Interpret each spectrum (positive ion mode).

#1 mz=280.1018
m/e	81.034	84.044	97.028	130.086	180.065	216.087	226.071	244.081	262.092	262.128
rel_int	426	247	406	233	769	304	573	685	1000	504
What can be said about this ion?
C10H18NO8+; most likely C10H17NO8 as [M+H]+. No structure assigned. Class: Carboxylic acids and derivatives. Retention 0.3 min.
Candidates for C10H17NO8 [M+H]+, with the chance of each: O=C(O)CCC(NCC1(O)OCC(O)C1O)C(=O)O (in silico) 0.07; O=C(O)CCC(NCC(=O)C(O)C(O)CO)C(=O)O (in silico) 0.04; NC(CCC(=O)O)C(=O)OCC1OC(O)C(O)C1O 0.04; something else 0.85

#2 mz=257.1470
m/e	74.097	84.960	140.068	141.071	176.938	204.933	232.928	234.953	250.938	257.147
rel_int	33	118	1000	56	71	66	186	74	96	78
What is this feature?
Ion formula C10H22N2NaO4+; adduct and structure open. Retention 0.2 min.

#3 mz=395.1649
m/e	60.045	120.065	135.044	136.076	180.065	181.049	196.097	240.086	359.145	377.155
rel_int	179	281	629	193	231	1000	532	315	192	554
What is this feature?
C15H27N2O10+; most likely C15H26N2O10 as [M+H]+. No structure assigned. Retention 0.4 min.

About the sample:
Source: Mus musculus
MS platform: Q Exactive
Study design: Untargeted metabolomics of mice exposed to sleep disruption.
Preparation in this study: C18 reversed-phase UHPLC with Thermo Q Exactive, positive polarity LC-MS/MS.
Sample: treatment: sleep disruption (group not specified); method: C18 reversed-phase UHPLC, positive mode, Q Exactive; strain: C57BL/6N
Title: ONR MouseStudy
Accession: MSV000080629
